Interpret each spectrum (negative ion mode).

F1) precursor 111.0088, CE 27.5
67.0189  83 [C4H3O- loss of CO2]
78.9590  8
83.0139  5 [C4H3O2- loss of CO]
111.0088  100 [precursor]
Assignment: Ion C5H3O3-, likely [M-H]- of C5H4O3; structure open.
Chance of each structure for C5H4O3 [M-H]-: 0.14 O=C1C=CC(=CO)O1 (in silico); 0.08 3-hydroxy-2H-pyran-2-one, O=c1occcc1O; 0.05 Citraconic anhydride, CC1=CC(=O)OC1=O; 0.73 other

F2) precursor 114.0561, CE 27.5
59.0136  1 [C2H3O2- loss of C3H5N]
66.0348  1 [C4H4N- loss of CH4O2]
71.0138  9 [C3H3O2- loss of C2H5N]
85.9230  1
86.0248  1 [C3H4NO2- loss of C2H4]
102.0381  1
114.0561  100 [precursor]
Assignment: Ion C5H8NO2-, likely [M-H]- of C5H9NO2; structure open.
Chance of each structure for C5H9NO2 [M-H]-: 0.14 3-aminocyclobutane-1-carboxylic acid, NC1CC(C(=O)O)C1; 0.05 4-methylazetidine-2-carboxylic acid, CC1CC(C(=O)O)N1; 0.04 1-methylazetidine-2-carboxylic acid, CN1CCC1C(=O)O; 0.04 2-aminocyclobutane-1-carboxylic acid, NC1CCC1C(=O)O; 0.73 other

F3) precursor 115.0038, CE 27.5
71.0138  100 [C3H3O2- loss of CO2]
115.0037  10 [precursor]
Assignment: Ion C4H3O4-, likely [M-H]- of C4H4O4; structure open.
Chance of each structure for C4H4O4 [M-H]-: 0.16 Fumaric acid, O=C(O)C=CC(=O)O; 0.04 3-hydroxy-4-oxobut-2-enoic acid, O=CC(O)=CC(=O)O; 0.80 other

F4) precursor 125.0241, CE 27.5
57.0344  4
69.0345  7 [C4H5O- loss of C2O2]
79.0188  1 [C5H3O- loss of CH2O2]
81.0345  5 [C5H5O- loss of CO2]
82.0297  1
83.0138  1 [C4H3O2- loss of C2H2O]
95.0326  1
96.9934  1 [C4HO3- loss of C2H4]
97.0295  8 [C5H5O2- loss of CO]
107.0141  1
125.0245  100 [precursor]
Assignment: Composition C6H5O3-; not identified further. Likely class: Phenols.

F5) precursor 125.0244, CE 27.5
51.9955  1
57.0345  11
69.0346  17 [C4H5O- loss of C2O2]
79.0189  2 [C5H3O- loss of CH2O2]
81.0346  6 [C5H5O- loss of CO2]
82.0298  2
83.0138  9 [C4H3O2- loss of C2H2O]
84.0092  1
95.0331  2
96.9930  2 [C4HO3- loss of C2H4]
97.0294  12 [C5H5O2- loss of CO]
107.0141  2
123.0087  1
125.0245  100 [precursor]
Assignment: Composition C6H5O3-; not identified further. Likely class: Phenols.

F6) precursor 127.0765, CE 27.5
59.0136  21 [C2H3O2- loss of C5H8]
109.0663  4 [C7H9O- loss of H2O]
127.0764  100 [precursor]
Assignment: Composition C7H11O2-; not identified further.

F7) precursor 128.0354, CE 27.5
57.0346  1 [C3H5O- loss of C2HNO2]
67.0189  1 [C4H3O- loss of CH3NO2]
69.9857  2
82.0297  3 [C4H4NO- loss of CH2O2]
85.0296  5 [C4H5O2- loss of HNCO]
128.0354  100 [precursor]
Assignment: Composition C5H6NO3-; not identified further.

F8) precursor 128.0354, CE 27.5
57.0344  2 [C3H5O- loss of C2HNO2]
59.0089  1
61.0750  1
67.0188  5 [C4H3O- loss of CH3NO2]
82.0297  3 [C4H4NO- loss of CH2O2]
84.0453  1 [C4H6NO- loss of CO2]
85.0296  6 [C4H5O2- loss of HNCO]
128.0354  100 [precursor]
Assignment: Composition C5H6NO3-; not identified further.

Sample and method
Organism listed for the study: Ardisia japonica
Instrument: Q Exactive
Study: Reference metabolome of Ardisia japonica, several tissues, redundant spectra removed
